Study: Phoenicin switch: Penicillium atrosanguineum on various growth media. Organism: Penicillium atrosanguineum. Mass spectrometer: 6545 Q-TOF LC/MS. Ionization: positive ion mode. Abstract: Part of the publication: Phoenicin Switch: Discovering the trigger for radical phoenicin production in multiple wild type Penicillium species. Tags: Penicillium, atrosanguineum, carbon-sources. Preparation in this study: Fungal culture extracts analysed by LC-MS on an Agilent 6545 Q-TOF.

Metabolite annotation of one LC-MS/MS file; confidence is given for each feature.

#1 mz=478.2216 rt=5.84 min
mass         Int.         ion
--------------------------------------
137.0593     8            C8H9O2+
185.0951     8            C13H13O+
199.1119     37           C14H15O+
201.1277     17           C14H17O+
227.1064     77           C15H15O2+
234.1121     53           C13H16NO3+
245.1171     100          C15H17O3+
442.2009     9            C28H28NO4+ loss of 2 H2O
460.2104     28           C28H30NO5+ loss of H2O
478.2210     35           precursor
Assignment: Composition C28H32NO6+; not identified further. Confidence 0.91.

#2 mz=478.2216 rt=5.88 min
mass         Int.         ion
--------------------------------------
137.0606     10
199.1117     38           C14H15O+
201.1277     26           C14H17O+
227.1061     53           C15H15O2+
234.1126     72           C13H16NO3+
245.1172     100          C15H17O3+
416.2219     6            C27H30NO3+ loss of CH2O3
442.1984     11           C28H28NO4+ loss of 2 H2O
460.2114     29           C28H30NO5+ loss of H2O
478.2217     39           precursor
Assignment: Composition C28H32NO6+; not identified further. Confidence 0.91.

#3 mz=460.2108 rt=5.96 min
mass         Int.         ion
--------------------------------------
185.0991     3
199.1112     7            C14H15O+
209.0916     3
210.1025     7            C15H14O+•
227.1060     20           C15H15O2+
234.1126     44           C13H16NO3+
414.2125     6
419.0828     4
442.2024     13           C28H28NO4+ loss of H2O
460.2118     100          precursor
Assignment: Composition C28H30NO5+; not identified further. Confidence 0.96.

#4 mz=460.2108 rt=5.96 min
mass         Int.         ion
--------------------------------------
128.0725     11
171.1166     7            C13H15+
199.1125     39           C14H15O+
210.1032     25           C15H14O+•
227.1066     100          C15H15O2+
234.1128     43           C13H16NO3+
265.1180     7
418.2000     6            C26H28NO4+ loss of C2H2O
442.2027     6            C28H28NO4+ loss of H2O
460.2076     33           precursor
Assignment: Composition C28H30NO5+; not identified further. Confidence 0.96.

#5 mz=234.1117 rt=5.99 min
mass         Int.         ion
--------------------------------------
107.0491     38           C7H7O+ loss of C6H9NO2
128.0701     22           C6H10NO2+ loss of C7H6O
234.1119     100          precursor
Assignment: Composition C13H16NO3+; not identified further. Confidence 0.99.

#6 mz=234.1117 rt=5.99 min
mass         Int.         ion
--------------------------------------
107.0490     100          C7H7O+ loss of C6H9NO2
128.0701     61           C6H10NO2+ loss of C7H6O
132.9453     2
144.0595     3
155.0699     3
203.0694     11           C12H11O3+ loss of CH5N
234.1147     3            precursor
Assignment: Composition C13H16NO3+; not identified further. Confidence 0.99.

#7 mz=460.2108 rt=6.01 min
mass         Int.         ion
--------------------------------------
126.0518     4
199.1127     6
207.0823     3
210.1052     5
227.1065     21           C15H15O2+
234.1115     21           C13H16NO3+
314.1365     6            C18H20NO4+ loss of C10H10O
318.1414     3            C25H18+•
442.1964     8
460.2119     100          precursor
Assignment: Composition C28H30NO5+; not identified further. Confidence 0.96.

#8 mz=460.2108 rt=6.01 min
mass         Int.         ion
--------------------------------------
171.1165     7            C13H15+
199.1127     40
202.0699     8            C8H12NO5+
210.1020     34           C15H14O+•
227.1070     100          C15H15O2+
234.1123     76           C13H16NO3+
314.1349     10
353.1655     7
442.2036     26
460.2125     15           precursor
Assignment: Composition C28H30NO5+; not identified further. Confidence 0.96.

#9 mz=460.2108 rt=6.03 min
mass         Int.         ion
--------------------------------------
128.0723     6
199.1107     9            C14H15O+
227.1053     64           C15H15O2+
234.1121     40           C13H16NO3+
245.1162     5            C15H17O3+
372.1107     5
400.1901     5            C26H26NO3+ loss of C2H4O2
432.2164     9            C27H30NO4+ loss of CO
442.2012     33           C28H28NO4+ loss of H2O
460.2114     100          precursor
Assignment: Composition C28H30NO5+; not identified further. Confidence 0.96.

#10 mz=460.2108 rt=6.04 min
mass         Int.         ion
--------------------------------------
126.0552     9            C6H8NO2+
181.1006     10           C14H13+
183.1160     13           C14H15+
199.1125     32           C14H15O+
209.0915     10
227.1057     100          C15H15O2+
232.0964     14           C13H14NO3+
234.1126     53           C13H16NO3+
442.1971     13
460.2117     20           precursor
Assignment: Composition C28H30NO5+; not identified further. Confidence 0.96.

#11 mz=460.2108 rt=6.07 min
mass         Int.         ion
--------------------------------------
128.0694     14           C6H10NO2+
157.0978     12
168.0964     10
199.1113     58           C14H15O+
209.0966     17           C15H13O+
227.1067     100          C15H15O2+
234.1123     85           C13H16NO3+
292.1326     11           C19H18NO2+ loss of C9H12O3
442.2044     10
460.2086     15           precursor
Assignment: Composition C28H30NO5+; not identified further. Confidence 0.96.

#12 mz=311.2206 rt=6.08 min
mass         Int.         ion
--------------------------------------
41.0391      29           C3H5+
55.0548      49           C4H7+
57.0700      38           C4H9+
67.0530      100          C5H7+
69.0702      24           C5H9+
79.0538      53           C6H7+
81.0693      62           C6H9+
91.0538      43           C7H7+
95.0844      28           C7H11+
115.0353     28
Assignment: Composition C18H31O4+; not identified further. Confidence 1.00.
Chance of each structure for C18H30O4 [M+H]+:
- Sterebin A, CC(=O)C=CC1C(C)(O)C(O)C(O)C2C(C)(C)CCCC21C: 0.23
- something else: 0.77

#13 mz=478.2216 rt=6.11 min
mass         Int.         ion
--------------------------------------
199.1117     31           C14H15O+
201.1281     19           C14H17O+
216.1013     7            C13H14NO2+
227.1066     54           C15H15O2+
234.1127     100          C13H16NO3+
245.1165     71           C15H17O3+
416.2224     13           C27H30NO3+ loss of CH2O3
442.1999     13           C28H28NO4+ loss of 2 H2O
460.2114     52           C28H30NO5+ loss of H2O
478.2223     40           precursor
Assignment: Composition C28H32NO6+; not identified further. Confidence 0.91.

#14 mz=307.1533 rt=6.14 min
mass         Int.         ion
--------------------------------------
175.0393     12           C10H7O3+ loss of C7H16O2
187.0378     3
189.0539     4            C11H9O3+ loss of C6H14O2
201.0540     2
215.0711     2
261.1485     2
271.1322     12           C17H19O3+ loss of 2 H2O
289.1437     100          C17H21O4+ loss of H2O
290.1453     2
307.1542     1            precursor
Assignment: Likely formula C17H22O5 ([M+H]+, ion C17H23O5+). Confidence 0.96.

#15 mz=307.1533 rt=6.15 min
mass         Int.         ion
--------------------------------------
55.0542      70           C4H7+
91.0536      22           C7H7+
119.0487     22           C8H7O+ loss of C9H16O4
163.0385     29           C9H7O3+ loss of C8H16O2
173.0228     41
174.0315     18           C10H6O3+•
175.0387     100          C10H7O3+ loss of C7H16O2
187.0397     72
191.0334     20           C10H7O4+ loss of C7H16O
201.0542     35
Assignment: Likely formula C17H22O5 ([M+H]+, ion C17H23O5+). Confidence 0.93.
Chance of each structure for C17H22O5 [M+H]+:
- CCCCCCCC1CC2=CC(=O)C(C(=O)O)=C(O)C2=CO1: 0.15
- something else: 0.85

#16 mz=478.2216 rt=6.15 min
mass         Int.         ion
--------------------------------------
159.1176     30
199.1118     16           C14H15O+
201.1269     30           C14H17O+
227.1066     33           C15H15O2+
234.1123     100          C13H16NO3+
245.1171     38           C15H17O3+
416.2206     17           C27H30NO3+ loss of CH2O3
434.2318     23           C27H32NO4+ loss of CO2
460.2107     33           C28H30NO5+ loss of H2O
478.2200     19           precursor
Assignment: Composition C28H32NO6+; not identified further. Confidence 0.91.

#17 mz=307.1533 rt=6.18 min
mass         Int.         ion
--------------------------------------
41.0376      25           C3H5+
55.0535      100          C4H7+
69.0693      28           C5H9+
91.0536      38           C7H7+
147.0446     20           C9H7O2+ loss of C8H16O3
163.0386     41           C9H7O3+ loss of C8H16O2
173.0224     38
175.0390     70           C10H7O3+ loss of C7H16O2
187.0382     55
191.0332     28           C10H7O4+ loss of C7H16O
Assignment: Likely formula C17H22O5 ([M+H]+, ion C17H23O5+). Confidence 0.93.
Chance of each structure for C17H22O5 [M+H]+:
- CCCCCCCC1CC2=CC(=O)C(C(=O)O)=C(O)C2=CO1: 0.15
- something else: 0.85

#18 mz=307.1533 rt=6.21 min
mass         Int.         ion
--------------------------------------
55.0539      2
175.0390     15           C10H7O3+ loss of C7H16O2
187.0391     5
189.0555     3
191.0332     2
191.0711     1
201.0541     5
261.1444     2
271.1309     15           C17H19O3+ loss of 2 H2O
289.1435     100          C17H21O4+ loss of H2O
Assignment: Likely formula C17H22O5 ([M+H]+, ion C17H23O5+). Confidence 0.96.

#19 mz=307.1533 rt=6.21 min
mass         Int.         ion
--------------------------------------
55.0539      100          C4H7+
69.0691      46           C5H9+
91.0540      41           C7H7+
157.0285     28
163.0390     34           C9H7O3+ loss of C8H16O2
173.0241     35
175.0383     83           C10H7O3+ loss of C7H16O2
187.0389     87
191.0335     34           C10H7O4+ loss of C7H16O
201.0546     33
Assignment: Likely formula C17H22O5 ([M+H]+, ion C17H23O5+). Confidence 0.92.
Chance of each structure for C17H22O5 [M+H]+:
- CCCCCCCC1CC2=CC(=O)C(C(=O)O)=C(O)C2=CO1: 0.15
- something else: 0.85

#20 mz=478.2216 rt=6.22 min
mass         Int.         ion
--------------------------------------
199.1108     22           C14H15O+
201.1277     26           C14H17O+
227.1048     35           C15H15O2+
234.1123     100          C13H16NO3+
245.1162     53           C15H17O3+
314.1366     12           C18H20NO4+ loss of C10H12O2
416.2202     18           C27H30NO3+ loss of CH2O3
434.2314     15           C27H32NO4+ loss of CO2
460.2098     62           C28H30NO5+ loss of H2O
478.2250     23           precursor
Assignment: Composition C28H32NO6+; not identified further. Confidence 0.91.

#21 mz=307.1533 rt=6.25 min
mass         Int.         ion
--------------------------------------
43.0538      17           C3H7+
55.0536      100          C4H7+
91.0544      37           C7H7+
131.0480     19           C9H7O+ loss of C8H16O4
145.0644     18           C10H9O+ loss of C7H14O4
157.0285     18
163.0362     21
175.0391     87           C10H7O3+ loss of C7H16O2
187.0399     59
191.0330     25           C10H7O4+ loss of C7H16O
Assignment: Likely formula C17H22O5 ([M+H]+, ion C17H23O5+). Confidence 0.91.
Chance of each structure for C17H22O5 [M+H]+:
- CCCCCCCC1CC2=CC(=O)C(C(=O)O)=C(O)C2=CO1: 0.15
- something else: 0.85

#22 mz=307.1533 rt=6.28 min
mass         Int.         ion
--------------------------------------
43.0539      33           C3H7+
55.0539      100          C4H7+
69.0695      51           C5H9+
119.0495     36           C8H7O+ loss of C9H16O4
135.0451     28
163.0377     32           C9H7O3+ loss of C8H16O2
173.0220     49
175.0376     67           C10H7O3+ loss of C7H16O2
187.0378     77
189.0554     37           C11H9O3+ loss of C6H14O2
Assignment: Likely formula C17H22O5 ([M+H]+, ion C17H23O5+). Confidence 0.91.
Chance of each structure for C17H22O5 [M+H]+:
- CCCCCCCC1CC2=CC(=O)C(C(=O)O)=C(O)C2=CO1: 0.15
- something else: 0.85

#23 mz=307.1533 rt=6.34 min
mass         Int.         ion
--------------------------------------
81.0703      4
150.0315     3
161.1305     2
175.0380     19           C10H7O3+ loss of C7H16O2
187.0370     6
189.0512     8
261.1490     3
271.1337     18           C17H19O3+ loss of 2 H2O
289.1438     100          C17H21O4+ loss of H2O
290.1511     2
Assignment: Likely formula C17H22O5 ([M+H]+, ion C17H23O5+). Confidence 0.95.

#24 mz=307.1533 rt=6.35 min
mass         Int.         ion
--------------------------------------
43.0544      56           C3H7+
55.0541      58           C4H7+
57.0326      29           C3H5O+
157.0290     29
163.0402     57
173.0230     32
175.0385     100          C10H7O3+ loss of C7H16O2
187.0391     52
189.0558     26
201.0503     47
Assignment: Composition C17H23O5+; not identified further. Confidence 0.99.
Chance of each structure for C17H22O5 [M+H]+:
- CCOC(C)(C)C(O)Cc1c(OC)ccc2ccc(=O)oc12: 0.15
- something else: 0.85

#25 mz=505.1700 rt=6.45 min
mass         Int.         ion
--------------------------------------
173.0708     10           C10H9N2O+
183.0916     60           C12H11N2+
199.0851     12           C12H11N2O+
211.0858     16           C13H11N2O+
233.0922     91           C12H13N2O3+
383.1515     38
443.1715     49           C25H23N4O4+ loss of CH2O3
487.1605     21           C26H23N4O6+ loss of H2O
488.1688     100          C26H24N4O6+•
505.1692     85           precursor
Assignment: Likely formula C26H24N4O7 ([M+H]+, ion C26H25N4O7+). Likely class: Carboxylic acids and derivatives. Confidence 0.95.
Chance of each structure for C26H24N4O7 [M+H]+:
- Tryptoquialanine B, CC(=O)OC(C)c1nc2ccccc2c(=O)n1C1CC2(OC1=O)c1ccccc1N1C(=O)C(C)N(O)C12: 0.18
- something else: 0.82

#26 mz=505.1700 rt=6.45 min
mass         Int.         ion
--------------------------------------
173.0707     18           C10H9N2O+
183.0921     100          C12H11N2+
197.0703     22           C12H9N2O+
199.0866     31           C12H11N2O+
233.0916     59           C12H13N2O3+
256.0845     26           C17H10N3+
273.0888     9
355.1564     8
383.1505     10
409.1283     11
Assignment: Likely formula C26H24N4O7 ([M+H]+, ion C26H25N4O7+). Likely class: Carboxylic acids and derivatives. Confidence 0.90.
Chance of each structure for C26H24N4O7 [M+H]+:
- Tryptoquialanine B, CC(=O)OC(C)c1nc2ccccc2c(=O)n1C1CC2(OC1=O)c1ccccc1N1C(=O)C(C)N(O)C12: 0.15
- CC(=O)ON1C(C)C(=O)N2c3ccccc3C3(CC(n4c(C(C)O)nc5ccccc5c4=O)C(=O)O3)C21 (in silico): 0.04
- something else: 0.81

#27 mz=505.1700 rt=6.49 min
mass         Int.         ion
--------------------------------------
183.0935     24
197.0703     12           C12H9N2O+
211.0885     32
233.0921     89           C12H13N2O3+
383.1486     32
427.1382     15           C24H19N4O4+ loss of C2H6O3
443.1684     31           C25H23N4O4+ loss of CH2O3
487.1594     24           C26H23N4O6+ loss of H2O
488.1686     78           C26H24N4O6+•
505.1690     100          precursor
Assignment: Likely formula C26H24N4O7 ([M+H]+, ion C26H25N4O7+). Likely class: Carboxylic acids and derivatives. Confidence 0.95.
Chance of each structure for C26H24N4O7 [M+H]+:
- Tryptoquialanine B, CC(=O)OC(C)c1nc2ccccc2c(=O)n1C1CC2(OC1=O)c1ccccc1N1C(=O)C(C)N(O)C12: 0.17
- something else: 0.83

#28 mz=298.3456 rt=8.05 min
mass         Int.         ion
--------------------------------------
41.0396      8            C3H5+
43.0543      93           C3H7+
44.0488      16           C2H6N+
46.0647      61           C2H8N+
57.0690      68           C4H9+
58.0650      48           C3H8N+
72.0801      34           C4H10N+
74.0959      100          C4H12N+
Assignment: Composition C20H44N+; not identified further. Likely class: Organonitrogen compounds. Confidence 1.00.

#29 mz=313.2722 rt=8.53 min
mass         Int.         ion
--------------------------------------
57.0687      23           C4H9+
71.0853      15           C5H11+
81.0690      5            C6H9+
85.1022      2
109.1026     13
187.1121     6
239.2383     4
257.2484     8            C16H33O2+ loss of C3H4O
313.2724     100          precursor
Assignment: [M+H-H2O]+ of MG 16:0, C19H38O4. Confidence 0.97.

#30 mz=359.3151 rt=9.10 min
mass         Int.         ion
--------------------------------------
57.0693      100          C4H9+
67.0530      15           C5H7+
69.0708      22           C5H9+
71.0852      70           C5H11+
81.0695      39           C6H9+
85.1020      34           C6H13+
95.0846      42           C7H11+
97.1002      33           C7H13+
109.1009     20           C8H13+
111.1164     19           C8H15+
Assignment: MG 18:0, C21H42O4, [M+H]+ (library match). Belongs to monoacylglycerol.

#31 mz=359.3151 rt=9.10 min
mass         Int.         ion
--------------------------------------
41.0376      23           C3H5+
43.0169      9            C2H3O+
43.0540      100          C3H7+
55.0545      23           C4H7+
57.0692      91           C4H9+
67.0531      22           C5H7+
69.0685      9
71.0850      25           C5H11+
81.0698      9            C6H9+
95.0849      14           C7H11+
Assignment: Likely formula C21H42O4 ([M+H]+, ion C21H43O4+). Likely class: Glycerolipids. Confidence 0.99.

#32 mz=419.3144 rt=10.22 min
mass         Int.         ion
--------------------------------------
41.0380      4            C3H5+
43.0539      90           C3H7+
57.0684      83
71.0850      47           C5H11+
93.0337      8            C6H5O+
121.0264     8
149.0226     100          C8H5O3+
Assignment: Likely formula C26H42O4 ([M+H]+, ion C26H43O4+). Likely class: Benzene and substituted derivatives. Confidence 1.00.
Chance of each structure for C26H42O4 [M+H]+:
- Diisononyl phthalate, CC(C)CCCCCCOC(=O)c1ccccc1C(=O)OCCCCCCC(C)C: 0.30
- Bis(3,5,5-trimethylhexyl) phthalate, CC(CCOC(=O)c1ccccc1C(=O)OCCC(C)CC(C)(C)C)CC(C)(C)C: 0.08
- something else: 0.62

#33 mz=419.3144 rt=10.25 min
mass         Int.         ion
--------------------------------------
43.0537      53           C3H7+
57.0692      48           C4H9+
65.0385      6            C5H5+
71.0847      23           C5H11+
85.1011      11           C6H13+
121.0291     13           C7H5O2+
149.0221     100          C8H5O3+
149.1306     2
150.1595     1
150.8194     4
Assignment: Likely formula C26H42O4 ([M+H]+, ion C26H43O4+). Likely class: Benzene and substituted derivatives. Confidence 1.00.
Chance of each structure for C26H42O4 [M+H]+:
- Diisononyl phthalate, CC(C)CCCCCCOC(=O)c1ccccc1C(=O)OCCCCCCC(C)C: 0.30
- Bis(3,5,5-trimethylhexyl) phthalate, CC(CCOC(=O)c1ccccc1C(=O)OCCC(C)CC(C)(C)C)CC(C)(C)C: 0.08
- something else: 0.62
